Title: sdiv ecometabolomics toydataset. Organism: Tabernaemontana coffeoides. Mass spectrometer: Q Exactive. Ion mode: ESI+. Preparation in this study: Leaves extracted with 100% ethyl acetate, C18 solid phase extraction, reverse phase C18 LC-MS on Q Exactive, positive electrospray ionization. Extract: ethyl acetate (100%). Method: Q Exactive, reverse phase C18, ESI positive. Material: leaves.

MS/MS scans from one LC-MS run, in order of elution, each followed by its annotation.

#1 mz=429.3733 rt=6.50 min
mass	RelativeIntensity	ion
69.071	31	C5H9+
81.071	54	C6H9+
93.071	33	C7H9+
95.086	85	C7H11+
107.086	52	C8H11+
109.102	57	C8H13+
119.086	37	C9H11+
121.102	65
123.117	27	C9H15+
133.102	35	C10H13+
135.117	48	C10H15+
145.102	30	C11H13+
147.117	55	C11H15+
159.117	34	C12H15+
177.165	29	C13H21+
393.353	37	C29H45+ loss of 2 H2O
411.363	100	C29H47O+ loss of H2O
429.375	77	precursor
-> The ion is C29H49O2+.

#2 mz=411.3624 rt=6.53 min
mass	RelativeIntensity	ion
57.071	11	C4H9+
69.071	11	C5H9+
81.071	33	C6H9+
83.086	26	C6H11+
93.071	24	C7H9+
95.086	43	C7H11+
105.071	11	C8H9+
107.086	22	C8H11+
109.102	30	C8H13+
121.102	20
145.101	22	C11H13+
149.133	20	C11H17+
159.117	23	C12H15+
161.133	12	C12H17+
177.164	22	C13H21+
203.180	21	C15H23+
393.352	33	C29H45+ loss of H2O
411.365	100	precursor
-> The ion is C29H47O+. Likely class: Steroids and steroid derivatives.

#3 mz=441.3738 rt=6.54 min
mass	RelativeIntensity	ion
81.070	16	C6H9+
95.086	29	C7H11+
107.086	19	C8H11+
109.102	22	C8H13+
119.086	12	C9H11+
121.101	21
123.117	14	C9H15+
127.112	25	C8H15O+
133.101	13	C10H13+
135.117	13	C10H15+
147.117	15	C11H15+
149.133	15	C11H17+
161.133	13	C12H17+
175.148	18	C13H19+
201.163	11	C15H21+
405.353	13	C30H45+ loss of 2 H2O
423.363	45	C30H47O+ loss of H2O
441.375	100	precursor
-> The ion is C30H49O2+.

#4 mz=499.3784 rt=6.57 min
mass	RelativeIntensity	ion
69.071	6	C5H9+
81.071	6	C6H9+
95.086	24	C7H11+
107.086	6	C8H11+
109.102	13	C8H13+
121.101	5
123.117	5	C9H15+
133.101	4	C10H13+
135.117	11	C10H15+
147.117	4	C11H15+
163.149	4	C12H19+
189.164	5	C14H21+
259.206	12	C18H27O+
283.207	5	C20H27O+
377.944	10
409.347	45	C29H45O+ loss of C3H6O3
421.347	54	C30H45O+ loss of C2H6O3
439.357	100	C30H47O2+ loss of C2H4O2
-> The ion is C32H51O4+. Likely class: Prenol lipids.

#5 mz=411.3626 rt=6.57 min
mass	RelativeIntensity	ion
69.071	21	C5H9+
81.071	25	C6H9+
83.086	17	C6H11+
93.071	13	C7H9+
95.086	37	C7H11+
105.070	16	C8H9+
107.086	17	C8H11+
109.102	20	C8H13+
121.101	16
133.101	15	C10H13+
135.117	13	C10H15+
145.101	17	C11H13+
147.117	15	C11H15+
157.102	18	C12H13+
159.118	16	C12H15+
175.112	19
393.351	26	C29H45+ loss of H2O
411.365	100	precursor
-> Level 3: related to the [M+H]+ ion of ergocalciferol, C=C1CCC(O)CC1=CC=C1CCCC2(C)C1CCC2C(C)C=CC(C)C(C)C, with +CH2 (+14.0157 Da). Likely C29H46O, observed as [M+H]+. Suggests one more CH2 (methylated form or homolog). The scaffold is a hypothesis.

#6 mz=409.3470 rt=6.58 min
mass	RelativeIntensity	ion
81.071	9	C6H9+
83.086	9	C6H11+
95.086	18	C7H11+
105.071	9	C8H9+
107.086	13	C8H11+
109.102	14	C8H13+
121.102	14
133.102	12	C10H13+
145.102	13	C11H13+
147.117	11	C11H15+
159.117	11	C12H15+
163.149	12	C12H19+
187.149	12	C14H19+
189.165	9	C14H21+
215.181	9	C16H23+ loss of C13H22O
255.212	13	C19H27+ loss of C10H18O
391.338	16	C29H43+ loss of H2O
409.348	100	precursor
-> The ion is C29H45O+. Possibly an in-source product of 4.

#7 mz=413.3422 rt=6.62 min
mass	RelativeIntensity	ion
69.071	15	C5H9+
81.070	13	C6H9+
83.086	6	C6H11+
93.071	12	C7H9+
95.086	18	C7H11+
107.086	19	C8H11+
109.101	6	C8H13+
121.101	13
133.101	14	C10H13+
135.116	9	C10H15+
145.101	12	C11H13+
147.118	8	C11H15+
159.117	11	C12H15+
161.096	19	C11H13O+
211.148	12	C16H19+
377.320	37	C28H41+ loss of 2 H2O
395.330	100	C28H43O+ loss of H2O
413.341	51	precursor
-> The ion is C28H45O2+.

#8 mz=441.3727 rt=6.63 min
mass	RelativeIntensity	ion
69.071	14	C5H9+
81.071	13	C6H9+
83.087	11	C6H11+
93.071	13	C7H9+
95.086	19	C7H11+
97.102	8	C7H13+
107.086	17	C8H11+
109.102	15	C8H13+
121.102	17
123.118	9	C9H15+
133.102	8	C10H13+
135.117	15	C10H15+
147.117	11	C11H15+
149.133	15	C11H17+
159.118	8	C12H15+
163.149	9	C12H19+
423.365	9	C30H47O+ loss of H2O
441.375	100	precursor
-> The ion is C30H49O2+.
Structure candidates for C30H48O2 [M+H]+, most likely first: allobetulone, CC1(C)CCC23CCC4(C)C(CCC5C6(C)CCC(=O)C(C)(C)C6CCC54C)C2C1OC3, p=0.08; Betulinaldehyde, C=C(C)C1CCC2(C=O)CCC3(C)C(CCC4C5(C)CCC(O)C(C)(C)C5CCC43C)C12, p=0.04; CC1(C)CCC23CCC4(C)C(CCC5C6(C)C(=O)CCC(C)(C)C6CCC54C)C2C1OC3, p=0.04; C=C(C=O)C1CCC2(C)CCC3(C)C(CCC4C5(C)CCC(O)C(C)(C)C5CCC43C)C12, p=0.03; not listed, p=0.81

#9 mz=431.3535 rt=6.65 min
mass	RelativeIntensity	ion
69.071	19	C5H9+
81.071	31	C6H9+
83.086	21	C6H11+
95.086	46	C7H11+
105.071	17	C8H9+
107.086	31	C8H11+
109.102	31	C8H13+
123.118	16	C9H15+
133.102	23	C10H13+
145.102	34	C11H13+
147.117	29	C11H15+
159.117	31	C12H15+
161.133	18	C12H17+
367.337	53	C27H43+ loss of CH2O2 + H2O
385.348	51	C27H45O+ loss of CH2O2
395.332	32	C28H43O+ loss of 2 H2O
413.342	100	C28H45O2+ loss of H2O
431.357	37	precursor
-> The ion is C28H47O3+.

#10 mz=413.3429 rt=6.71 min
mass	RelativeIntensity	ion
69.071	15	C5H9+
81.071	33	C6H9+
93.071	17	C7H9+
95.087	34	C7H11+
97.102	17	C7H13+
107.087	20	C8H11+
109.102	19	C8H13+
133.102	16	C10H13+
135.117	26	C10H15+
145.102	21	C11H13+
147.118	19	C11H15+
159.117	15	C12H15+
163.149	14	C12H19+
275.275	18	C20H35+ loss of C8H10O2
367.337	29	C27H43+ loss of CH2O2
385.347	14	C27H45O+ loss of CO
395.329	26
413.342	100	precursor
-> Ion formula probably C28H45O2+. Likely class: Steroids and steroid derivatives.

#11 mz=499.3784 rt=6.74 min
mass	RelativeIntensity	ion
95.086	8	C7H11+
107.086	6	C8H11+
109.101	6	C8H13+
119.085	9	C9H11+
121.101	5
133.101	13	C10H13+
135.116	6	C10H15+
161.132	4	C12H17+
173.132	4
175.148	100	C13H19+
187.148	5	C14H19+
215.143	5	C15H19O+
299.237	6	C21H31O+
403.333	5
421.345	71
439.356	11
481.366	23
499.379	43	precursor
-> The ion is C32H51O4+.

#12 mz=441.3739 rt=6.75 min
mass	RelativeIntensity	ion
81.071	18	C6H9+
93.070	12	C7H9+
95.086	40	C7H11+
105.070	14	C8H9+
107.086	24	C8H11+
109.102	22	C8H13+
119.086	28	C9H11+
121.101	31
123.117	12	C9H15+
133.101	24	C10H13+
135.117	21	C10H15+
147.117	15	C11H15+
149.133	16	C11H17+
175.148	47	C13H19+
191.180	32	C14H23+
221.154	80	C14H21O2+
423.364	28	C30H47O+ loss of H2O
441.375	100	precursor
-> Ion C30H49O2+, likely [M+H]+ of C30H48O2; structure open. Likely class: Prenol lipids.
Structure candidates for C30H48O2 [M+H]+, most likely first: 11-oxo-beta-amyrin, CC1(C)CCC2(C)CCC3(C)C(=CC(=O)C4C5(C)CCC(O)C(C)(C)C5CCC43C)C2C1, p=0.11; 11-oxo-alpha-amyrin, CC1CCC2(C)CCC3(C)C(=CC(=O)C4C5(C)CCC(O)C(C)(C)C5CCC43C)C2C1C, p=0.03; not listed, p=0.86

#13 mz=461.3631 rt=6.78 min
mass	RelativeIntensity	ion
55.055	16	C4H7+
57.071	17	C4H9+
69.071	26	C5H9+
71.087	3
81.071	18	C6H9+
83.086	100	C6H11+
95.086	4	C7H11+
97.102	11	C7H13+
107.086	3
109.102	3
139.148	17	C10H19+
145.101	3
147.118	3
313.253	3
341.246	3
397.346	9	C28H45O+ loss of CH2O2 + H2O
425.341	16	C29H45O2+ loss of 2 H2O
443.352	10	C29H47O3+ loss of H2O
-> The ion is C29H49O4+.

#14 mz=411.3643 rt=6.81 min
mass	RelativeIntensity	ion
81.071	14	C6H9+
93.071	10	C7H9+
95.087	26	C7H11+
107.086	18	C8H11+
109.102	17	C8H13+
121.102	18
123.118	10	C9H15+
133.102	12	C10H13+
135.117	10	C10H15+
147.117	10	C11H15+
149.133	11	C11H17+
161.133	10	C12H17+
163.148	9	C12H19+
177.165	28	C13H21+
231.211	11	C17H27+ loss of C12H20O
377.939	9
393.353	21	C29H45+ loss of H2O
411.364	100	precursor
-> The ion is C29H47O+. Likely class: Prenol lipids.

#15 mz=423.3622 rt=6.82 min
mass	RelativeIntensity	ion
81.071	20	C6H9+
95.086	35	C7H11+
107.086	5	C8H11+
109.102	7	C8H13+
119.086	6	C9H11+
121.102	7
133.101	6	C10H13+
137.132	6	C10H17+
159.118	5	C12H15+
163.149	6	C12H19+
187.147	4
191.179	5
329.802	4
395.786	5
405.352	5	C30H45+ loss of H2O
423.365	100	precursor
-> Ion formula probably C30H47O+.

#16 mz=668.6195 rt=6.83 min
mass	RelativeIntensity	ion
57.071	12	C4H9+
69.071	2
71.086	6	C5H11+
83.086	5	C6H11+
85.102	5	C6H13+
95.086	7	C7H11+
97.102	2
283.264	93	C18H35O2+
311.295	100	C20H39O2+
377.939	3
377.980	2
668.619	80	precursor
-> Ion formula probably C41H82NO5+.

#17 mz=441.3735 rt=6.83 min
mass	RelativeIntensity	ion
69.071	6	C5H9+
81.071	6	C6H9+
83.086	3	C6H11+
93.071	4	C7H9+
95.086	15	C7H11+
105.071	3	C8H9+
107.086	7	C8H11+
109.102	9	C8H13+
119.086	5	C9H11+
121.102	10
123.117	5	C9H15+
135.117	9	C10H15+
147.117	3	C11H15+
149.097	3	C10H13O+
149.133	4	C11H17+
161.133	3	C12H17+
191.180	7	C14H23+
441.375	100	precursor
-> Ion C30H49O2+, likely [M+H]+ of C30H48O2; structure open. Likely class: Prenol lipids.
Structure candidates for C30H48O2 [M+H]+, most likely first: allobetulone, CC1(C)CCC23CCC4(C)C(CCC5C6(C)CCC(=O)C(C)(C)C6CCC54C)C2C1OC3, p=0.08; Canophyllal, CC1C(=O)CCC2C1(C)CCC1C2(C)CCC2(C)C3CC(C)(C)CCC3(C=O)CCC12C, p=0.06; not listed, p=0.86

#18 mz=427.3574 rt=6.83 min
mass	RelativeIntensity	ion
69.071	13	C5H9+
81.071	24	C6H9+
83.086	24	C6H11+
95.086	37	C7H11+
107.086	14	C8H11+
109.102	14	C8H13+
119.086	31	C9H11+
121.101	12
147.117	27	C11H15+
163.148	12	C12H19+
187.148	23	C14H19+
189.164	12	C14H21+
201.164	22	C15H21+
205.159	13	C14H21O+
377.926	18
377.971	21
409.346	53	C29H45O+ loss of H2O
427.357	100	precursor
-> The ion is C29H47O2+.

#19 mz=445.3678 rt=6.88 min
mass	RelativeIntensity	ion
57.071	23
69.071	36	C5H9+
71.087	23	C5H11+
81.071	38	C6H9+
95.086	48	C7H11+
107.086	31	C8H11+
109.102	33	C8H13+
121.101	23
133.102	24	C10H13+
145.102	38	C11H13+
147.117	33	C11H15+
159.117	44	C12H15+
161.132	25	C12H17+
381.352	65
399.362	58
409.347	35	C29H45O+ loss of 2 H2O
427.357	100	C29H47O2+ loss of H2O
445.369	42	precursor
-> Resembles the [M+H]+ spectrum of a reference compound (CC(C)CCCC(C)C1CCC2C3CC4OC45CC(O)CCC5(C)C3CCC12C, m/z 403.3571); the precursor differs by +C2H2O. So [M+H]+ of C29H48O3. Treat the relationship as a lead only.

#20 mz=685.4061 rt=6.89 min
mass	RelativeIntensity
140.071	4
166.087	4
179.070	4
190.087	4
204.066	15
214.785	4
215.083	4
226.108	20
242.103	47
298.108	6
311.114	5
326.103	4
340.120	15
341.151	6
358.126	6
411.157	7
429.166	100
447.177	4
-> Unassigned.

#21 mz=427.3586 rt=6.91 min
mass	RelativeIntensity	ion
57.071	10	C4H9+
69.071	18	C5H9+
71.087	12	C5H11+
81.071	14	C6H9+
95.086	29	C7H11+
105.070	10	C8H9+
107.086	17	C8H11+
109.101	14	C8H13+
121.102	11
123.117	11	C9H15+
133.102	12	C10H13+
145.101	18	C11H13+
147.117	19	C11H15+
159.117	15	C12H15+
241.196	11	C18H25+ loss of C11H22O2
381.352	34	C28H45+ loss of CH2O2
409.346	30	C29H45O+ loss of H2O
427.357	100	precursor
-> The ion is C29H47O2+.

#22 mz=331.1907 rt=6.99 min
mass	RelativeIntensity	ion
69.071	8
81.071	4
173.060	9	C11H9O2+ loss of C9H18O2
183.081	4	C13H11O+ loss of C7H16O3
191.107	18	C12H15O2+ loss of C8H12O2
197.097	11	C14H13O+ loss of C6H14O3
203.107	4	C13H15O2+ loss of C7H12O2
205.123	8	C13H17O2+ loss of C7H10O2
215.107	43	C14H15O2+ loss of C6H12O2
217.123	5	C14H17O2+ loss of C6H10O2
225.128	17	C16H17O+ loss of C4H10O3
229.122	13	C15H17O2+ loss of C5H10O2
243.139	24	C16H19O2+ loss of C4H8O2
267.175	44	C19H23O+ loss of CH2O2 + H2O
285.185	100	C19H25O2+ loss of CH2O2
289.144	4	C17H21O4+ loss of C3H6
303.196	13	C19H27O3+ loss of CO
331.191	52	precursor
-> Level 2: carnosol | C20H26O4 | [M+H]+ | O1C(=O)C23CCCC(C)(C)C2CC1c1cc(C(C)C)c(O)c(O)c13. Compound class: Prenol lipids.

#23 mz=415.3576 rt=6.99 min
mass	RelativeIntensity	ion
57.071	6	C4H9+
69.071	6	C5H9+
71.087	5	C5H11+
81.071	16	C6H9+
83.087	9	C6H11+
95.086	19	C7H11+
97.102	5	C7H13+
107.086	7	C8H11+
109.102	9	C8H13+
119.086	6	C9H11+
123.117	5	C9H15+
157.102	8	C12H13+
159.117	6	C12H15+
173.133	5	C13H17+
175.113	9	C12H15O+
379.339	6	C28H43+ loss of 2 H2O
397.349	15	C28H45O+ loss of H2O
415.359	100	precursor
-> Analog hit: cholestan-6-oxo-3,5-diol (LMST01010126) | CC(C)CCCC(C)C1CCC2C3CC(=O)C4(O)CC(O)CCC4(C)C3CCC12C | [M+H-H2O]+ | delta +14.0157 | +CH2. That gives C28H47O2+. Suggests one more CH2 (methylated form or homolog). Treat the relationship as a lead only.

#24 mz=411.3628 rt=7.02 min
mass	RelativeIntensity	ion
57.071	10	C4H9+
66.026	7
69.071	11	C5H9+
81.071	10	C6H9+
83.086	27	C6H11+
95.086	14	C7H11+
97.102	7	C7H13+
105.070	9	C8H9+
131.084	8
133.101	8	C10H13+
149.133	7	C11H17+
159.117	12	C12H15+
163.149	8	C12H19+
178.905	7
253.195	10	C19H25+ loss of C10H22O
393.353	14	C29H45+ loss of H2O
400.398	7
411.364	100	precursor
-> The ion is C29H47O+.

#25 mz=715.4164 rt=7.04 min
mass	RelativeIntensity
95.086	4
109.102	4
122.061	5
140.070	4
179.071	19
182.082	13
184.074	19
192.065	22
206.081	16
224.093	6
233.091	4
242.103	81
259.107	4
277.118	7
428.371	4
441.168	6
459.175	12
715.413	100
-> No confident match or formula.

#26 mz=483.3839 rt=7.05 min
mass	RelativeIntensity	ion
95.086	43	C7H11+
107.086	20	C8H11+
109.102	36	C8H13+
119.086	15	C9H11+
121.102	22
123.117	13	C9H15+
133.101	16	C10H13+
135.117	15	C10H15+
137.133	12	C10H17+
147.117	12	C11H15+
173.133	19	C13H17+
175.149	16	C13H19+
187.149	13	C14H19+
217.158	31	C15H21O+
231.211	12	C17H27+
405.352	44	C30H45+ loss of C2H6O3
423.363	100	C30H47O+ loss of C2H4O2
483.384	29	precursor
-> Ion C32H51O3+, likely [M+H]+ of C32H50O3; structure open. Likely class: Prenol lipids.

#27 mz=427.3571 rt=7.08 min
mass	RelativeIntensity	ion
55.055	16	C4H7+
57.071	9	C4H9+
69.071	25	C5H9+
71.086	7	C5H11+
81.071	17	C6H9+
83.086	65	C6H11+
93.070	3	C7H9+
95.086	8	C7H11+
97.102	7	C7H13+
107.086	5	C8H11+
109.102	2
121.101	3
131.086	2
133.101	5	C10H13+
145.101	3	C11H13+
381.352	6	C28H45+ loss of CH2O2
409.346	9	C29H45O+ loss of H2O
427.358	100	precursor
-> Ion C29H47O2+, likely [M+H]+ of C29H46O2; structure open. Likely class: Steroids and steroid derivatives.
Structure candidates for C29H46O2 [M+H]+, most likely first: 6-Hydroxystigmasta-4,22-dien-3-one, CCC(C=CC(C)C1CCC2C3CC(O)C4=CC(=O)CCC4(C)C3CCC12C)C(C)C, p=0.10; 7-Oxostigmasterol, CCC(C=CC(C)C1CCC2C3C(=O)C=C4CC(O)CCC4(C)C3CCC12C)C(C)C, p=0.10; CCC(C=CC(C)C1CCC2C3CC(=O)C4CC5OC5CC4(C)C3CCC12C)C(C)C, p=0.07; CCC(C=CC(C)C1CCC2C3CC=C4CC(O)CC(=O)C4(C)C3CCC12C)C(C)C, p=0.04; not listed, p=0.69

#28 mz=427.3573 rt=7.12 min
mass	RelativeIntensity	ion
55.055	9	C4H7+
57.071	4	C4H9+
69.071	20	C5H9+
81.070	16	C6H9+
83.086	48	C6H11+
91.979	6
95.086	8	C7H11+
97.102	6	C7H13+
107.086	5	C8H11+
145.101	5	C11H13+
155.805	4
173.132	4	C13H17+
283.110	7
319.305	5
381.070	5
409.348	9	C29H45O+ loss of H2O
427.356	100	precursor
-> The ion is C29H47O2+.

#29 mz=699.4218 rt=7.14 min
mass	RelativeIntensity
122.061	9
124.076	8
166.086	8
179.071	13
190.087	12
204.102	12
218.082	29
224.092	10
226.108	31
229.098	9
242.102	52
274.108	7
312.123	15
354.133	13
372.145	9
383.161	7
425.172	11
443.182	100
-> No confident match or formula.
